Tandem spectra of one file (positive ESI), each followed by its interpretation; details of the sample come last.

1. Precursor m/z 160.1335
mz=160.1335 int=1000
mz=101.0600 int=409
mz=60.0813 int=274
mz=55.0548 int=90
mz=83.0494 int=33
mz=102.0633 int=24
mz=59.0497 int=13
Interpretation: Composition C8H18NO2+; not identified further. RT 17 s.
Peak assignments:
55.0548 C4H7+
60.0813 C3H10N+
83.0494 C5H7O+ (C3H11NO lost)
101.0600 C5H9O2+ (C3H9N lost)
160.1335 C8H18NO2+ precursor

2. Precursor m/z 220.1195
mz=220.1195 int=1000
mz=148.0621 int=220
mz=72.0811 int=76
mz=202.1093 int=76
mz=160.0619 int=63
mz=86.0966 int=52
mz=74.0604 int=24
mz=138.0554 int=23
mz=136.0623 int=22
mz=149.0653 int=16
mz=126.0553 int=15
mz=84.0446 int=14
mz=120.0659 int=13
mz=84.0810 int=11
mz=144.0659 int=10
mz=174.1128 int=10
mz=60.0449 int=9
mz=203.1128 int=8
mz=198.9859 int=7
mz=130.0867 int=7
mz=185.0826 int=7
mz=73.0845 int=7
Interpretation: Composition C10H14N5O+; not identified further. Class: Imidazopyrimidines. RT 19 s.
Peak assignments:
60.0449 C2H6NO+
72.0811 C4H10N+
74.0604 C3H8NO+
84.0446 C4H6NO+
84.0810 C5H10N+
136.0623 C5H6N5+ (C5H8O lost)
148.0621 C6H6N5+ (C4H8O lost)
160.0619 C7H6N5+ (C3H8O lost)
202.1093 C10H12N5+ (H2O lost)
220.1195 C10H14N5O+ precursor

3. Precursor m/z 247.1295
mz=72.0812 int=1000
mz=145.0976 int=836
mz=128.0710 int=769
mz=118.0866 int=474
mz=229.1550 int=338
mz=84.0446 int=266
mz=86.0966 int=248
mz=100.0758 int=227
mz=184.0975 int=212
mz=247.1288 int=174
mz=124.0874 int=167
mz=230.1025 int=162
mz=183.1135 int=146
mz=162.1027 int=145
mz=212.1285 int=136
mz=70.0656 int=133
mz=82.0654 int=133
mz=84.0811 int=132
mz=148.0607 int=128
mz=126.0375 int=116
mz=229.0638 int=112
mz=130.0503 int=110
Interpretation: Ion C10H19N2O5+, likely [M+H]+ of C10H18N2O5; structure open. Class: Carboxylic acids and derivatives. RT 31 s.
Candidates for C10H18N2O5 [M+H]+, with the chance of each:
gamma-glutamylvaline, CC(C)C(NC(=O)CCC(N)C(=O)O)C(=O)O (0.11)
not listed (0.89)
Peak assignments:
70.0656 C4H8N+
72.0812 C4H10N+
82.0654 C5H8N+
84.0446 C4H6NO+
84.0811 C5H10N+
86.0966 C5H12N+
100.0758 C5H10NO+
118.0866 C5H12NO2+
128.0710 C6H10NO2+
130.0503 C5H8NO3+
145.0976 C6H13N2O2+
148.0607 C5H10NO4+ (C5H9NO lost)
183.1135 C9H15N2O2+ (CH2O2 + H2O lost)
184.0975 C9H14NO3+ (CH5NO2 lost)
230.1025 C10H16NO5+ (NH3 lost)
247.1288 C10H19N2O5+ precursor

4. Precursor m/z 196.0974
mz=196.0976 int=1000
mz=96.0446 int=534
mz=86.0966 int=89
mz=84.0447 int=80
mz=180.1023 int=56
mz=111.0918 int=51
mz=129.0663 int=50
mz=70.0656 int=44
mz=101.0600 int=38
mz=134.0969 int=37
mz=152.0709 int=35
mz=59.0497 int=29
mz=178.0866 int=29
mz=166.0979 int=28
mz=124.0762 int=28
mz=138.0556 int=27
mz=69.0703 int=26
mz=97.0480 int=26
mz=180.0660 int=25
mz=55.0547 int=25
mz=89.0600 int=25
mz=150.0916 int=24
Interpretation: Composition C10H14NO3+; not identified further. RT 37 s.
Peak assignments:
55.0547 C4H7+
59.0497 C3H7O+
69.0703 C5H9+
70.0656 C4H8N+
84.0447 C4H6NO+
89.0600 C4H9O2+
96.0446 C5H6NO+
101.0600 C5H9O2+ (C5H5NO lost)
124.0762 C7H10NO+ (C3H4O2 lost)
134.0969 C9H12N+ (CH2O3 lost)
138.0556 C7H8NO2+ (C3H6O lost)
150.0916 C9H12NO+ (CH2O2 lost)
152.0709 C8H10NO2+ (C2H4O lost)
178.0866 C10H12NO2+ (H2O lost)
180.0660 C9H10NO3+ (CH4 lost)
196.0976 C10H14NO3+ precursor

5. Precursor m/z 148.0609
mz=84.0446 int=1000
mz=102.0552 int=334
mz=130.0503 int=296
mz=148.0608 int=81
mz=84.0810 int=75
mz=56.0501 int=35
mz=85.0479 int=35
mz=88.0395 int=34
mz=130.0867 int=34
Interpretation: Level 2: glutamic acid | C5H9NO4 | [M+H]+ | NC(CCC(=O)O)C(=O)O. Compound class: Carboxylic acids and derivatives. RT 38 s.
Peak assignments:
56.0501 C3H6N+ (C2H4O4 lost)
84.0446 C4H6NO+ (CH2O2 + H2O lost)
102.0552 C4H8NO2+ (CH2O2 lost)
130.0503 C5H8NO3+ (H2O lost)
148.0608 C5H10NO4+ precursor

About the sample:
Sample origin: Homo sapiens
Mass spectrometer: Q Exactive
Sample metadata: material form: aqueous; extract: methanol-water (1:1); treatment: omnivore diet; material: feces; method: Q Exactive, C18 reverse phase, positive mode
Dataset: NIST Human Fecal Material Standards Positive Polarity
